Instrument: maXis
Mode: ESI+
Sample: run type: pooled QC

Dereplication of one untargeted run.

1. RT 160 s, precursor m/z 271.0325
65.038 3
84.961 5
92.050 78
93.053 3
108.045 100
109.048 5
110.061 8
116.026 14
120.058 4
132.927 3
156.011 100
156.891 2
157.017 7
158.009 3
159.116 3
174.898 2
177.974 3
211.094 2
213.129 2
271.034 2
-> Level 2: sulfamethizole | C9H10N4O2S2 | [M+H]+ | Cc1nnc(NS(=O)(=O)c2ccc(N)cc2)s1.
Peaks: m/z 65.038 C5H5+ | m/z 92.050 C6H6N+ (*c1ccc(N)cc1) | m/z 108.045 C6H6NO+ | m/z 156.011 C6H6NO2S+ (*S(=O)(=O)c1ccc(N)cc1) | m/z 271.034 C9H11N4O2S2+ (precursor)

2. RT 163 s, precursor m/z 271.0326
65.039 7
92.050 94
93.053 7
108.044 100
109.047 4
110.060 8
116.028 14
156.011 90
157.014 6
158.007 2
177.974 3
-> C9H10N4O2S2, seen as [M+H]+. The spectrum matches sulfamethizole, Cc1nnc(NS(=O)(=O)c2ccc(N)cc2)s1 (MSI level 2).
Peaks: m/z 65.039 C5H5+ | m/z 92.050 C6H6N+ (*c1ccc(N)cc1) | m/z 108.044 C6H6NO+ | m/z 110.060 C6H8NO+ | m/z 116.028 C3H6N3S+ | m/z 156.011 C6H6NO2S+ (*S(=O)(=O)c1ccc(N)cc1)

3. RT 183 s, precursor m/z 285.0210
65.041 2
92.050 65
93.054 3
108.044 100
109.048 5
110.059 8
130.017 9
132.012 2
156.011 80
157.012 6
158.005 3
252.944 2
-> C10H9ClN4O2S, seen as [M+H]+. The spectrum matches Sulfachloropyridazine, Nc1ccc(S(=O)(=O)Nc2ccc(Cl)nn2)cc1 (MSI level 2).
Peaks: m/z 92.050 C6H6N+ (*c1ccc(N)cc1) | m/z 108.044 C6H6NO+ | m/z 130.017 C4H5ClN3+ (*Nc1ccc(Cl)nn1) | m/z 156.011 C6H6NO2S+ (*S(=O)(=O)c1ccc(N)cc1)

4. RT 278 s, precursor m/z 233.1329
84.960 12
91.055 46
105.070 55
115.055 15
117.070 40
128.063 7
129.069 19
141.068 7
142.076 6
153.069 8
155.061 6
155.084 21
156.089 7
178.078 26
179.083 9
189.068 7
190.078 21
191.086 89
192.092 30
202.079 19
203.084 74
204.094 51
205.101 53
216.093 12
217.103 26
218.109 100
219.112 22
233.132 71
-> Composition C18H17+; not identified further.
Peaks: m/z 91.055 C7H7+ | m/z 105.070 C8H9+ | m/z 115.055 C9H7+ | m/z 117.070 C9H9+ | m/z 153.069 C12H9+ (C6H8 lost) | m/z 178.078 C14H10+• | m/z 190.078 C15H10+• | m/z 191.086 C15H11+ (C3H6 lost) | m/z 204.094 C16H12+• | m/z 205.101 C16H13+ (C2H4 lost) | m/z 218.109 C17H14+• | m/z 233.132 C18H17+ (precursor)

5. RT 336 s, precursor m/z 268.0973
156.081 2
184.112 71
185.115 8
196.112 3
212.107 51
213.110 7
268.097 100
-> Composition C16H14NO3+; not identified further. Possibly formed in the source.
Peaks: m/z 184.112 C13H14N+ (C3O3 lost) | m/z 196.112 C14H14N+ (C2O3 lost) | m/z 212.107 C14H14NO+ (C2O2 lost) | m/z 268.097 C16H14NO3+ (precursor)

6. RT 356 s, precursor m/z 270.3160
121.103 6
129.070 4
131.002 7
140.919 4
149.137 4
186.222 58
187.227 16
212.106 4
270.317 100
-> Composition C18H40N+; not identified further.
Peaks: m/z 186.222 C12H28N+ (C6H12 lost) | m/z 270.317 C18H40N+ (precursor)

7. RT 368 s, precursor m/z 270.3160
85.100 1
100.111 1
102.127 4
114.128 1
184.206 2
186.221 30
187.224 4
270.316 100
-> Composition C18H40N+; not identified further.
Peaks: m/z 102.127 C6H16N+ | m/z 184.206 C12H26N+ (C6H14 lost) | m/z 186.221 C12H28N+ (C6H12 lost) | m/z 270.316 C18H40N+ (precursor)

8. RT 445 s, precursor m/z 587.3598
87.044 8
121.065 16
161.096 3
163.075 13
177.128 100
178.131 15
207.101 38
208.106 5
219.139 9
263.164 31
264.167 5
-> C34H50O8, [M+H]+, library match (level 2). SMILES Cc1cc(CCC(=O)OCCOCCOCCOC(=O)CCc2cc(C)c(O)c(C(C)(C)C)c2)cc(C(C)(C)C)c1O.
Peaks: m/z 87.044 C4H7O2+ | m/z 121.065 C8H9O+ | m/z 163.075 C10H11O2+ | m/z 177.128 C12H17O+ (*Cc1cc(C)c(O)c(C(C)(C)C)c1) | m/z 207.101 C12H15O3+ | m/z 219.139 C14H19O2+ (*C(=O)CCc1cc(C)c(O)c(C(C)(C)C)c1) | m/z 263.164 C16H23O3+ (*CCOC(=O)CCc1cc(C)c(O)c(C(C)(C)C)c1)

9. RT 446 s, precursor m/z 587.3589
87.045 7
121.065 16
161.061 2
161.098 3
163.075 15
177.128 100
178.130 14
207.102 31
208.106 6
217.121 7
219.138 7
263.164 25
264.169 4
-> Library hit: Cc1cc(CCC(=O)OCCOCCOCCOC(=O)CCc2cc(C)c(O)c(C(C)(C)C)c2)cc(C(C)(C)C)c1O; C34H50O8; [M+H]+. A positional isomer or stereoisomer could give the same spectrum.
Peaks: m/z 87.045 C4H7O2+ | m/z 121.065 C8H9O+ | m/z 163.075 C10H11O2+ | m/z 177.128 C12H17O+ (*Cc1cc(C)c(O)c(C(C)(C)C)c1) | m/z 207.102 C12H15O3+ | m/z 219.138 C14H19O2+ (*C(=O)CCc1cc(C)c(O)c(C(C)(C)C)c1) | m/z 263.164 C16H23O3+ (*CCOC(=O)CCc1cc(C)c(O)c(C(C)(C)C)c1)

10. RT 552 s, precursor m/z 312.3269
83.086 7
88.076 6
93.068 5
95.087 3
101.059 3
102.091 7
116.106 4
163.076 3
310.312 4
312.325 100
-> Likely formula C20H41NO ([M+H]+, ion C20H42NO+).
Peaks: m/z 83.086 C6H11+ | m/z 88.076 C4H10NO+ | m/z 95.087 C7H11+ | m/z 102.091 C5H12NO+ | m/z 116.106 C6H14NO+ | m/z 312.325 C20H42NO+ (precursor)
Structure candidates for C20H41NO [M+H]+, most likely first: 39% Icosanamide, CCCCCCCCCCCCCCCCCCCC(N)=O | 61% none of these

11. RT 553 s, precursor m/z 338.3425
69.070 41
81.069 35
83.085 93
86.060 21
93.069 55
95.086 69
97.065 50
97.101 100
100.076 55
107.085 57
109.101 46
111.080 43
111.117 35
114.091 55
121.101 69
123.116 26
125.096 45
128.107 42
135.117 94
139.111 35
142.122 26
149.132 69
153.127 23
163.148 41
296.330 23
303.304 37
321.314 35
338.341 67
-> Composition C22H44NO+; not identified further.
Peaks: m/z 69.070 C5H9+ | m/z 81.069 C6H9+ | m/z 83.085 C6H11+ | m/z 86.060 C4H8NO+ | m/z 93.069 C7H9+ | m/z 95.086 C7H11+ | m/z 97.065 C6H9O+ | m/z 97.101 C7H13+ | m/z 100.076 C5H10NO+ | m/z 107.085 C8H11+ | m/z 109.101 C8H13+ | m/z 111.080 C7H11O+ | m/z 111.117 C8H15+ | m/z 114.091 C6H12NO+ | m/z 121.101 C9H13+ | m/z 123.116 C9H15+ | m/z 125.096 C8H13O+ | m/z 128.107 C7H14NO+ | m/z 135.117 C10H15+ | m/z 139.111 C9H15O+ | m/z 142.122 C8H16NO+ | m/z 149.132 C11H17+ | m/z 153.127 C10H17O+ | m/z 163.148 C12H19+ | m/z 303.304 C22H39+ (H2O + NH3 lost) | m/z 338.341 C22H44NO+ (precursor)

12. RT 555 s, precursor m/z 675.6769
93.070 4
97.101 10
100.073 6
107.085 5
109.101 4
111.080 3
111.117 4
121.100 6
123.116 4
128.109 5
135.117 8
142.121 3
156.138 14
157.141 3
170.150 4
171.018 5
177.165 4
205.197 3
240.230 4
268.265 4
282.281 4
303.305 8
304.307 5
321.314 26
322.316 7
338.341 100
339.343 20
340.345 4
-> Composition C44H87N2O2+; not identified further.
Peaks: m/z 93.070 C7H9+ | m/z 97.101 C7H13+ | m/z 107.085 C8H11+ | m/z 111.117 C8H15+ | m/z 135.117 C10H15+ | m/z 156.138 C9H18NO+ | m/z 303.305 C22H39+ | m/z 338.341 C22H44NO+
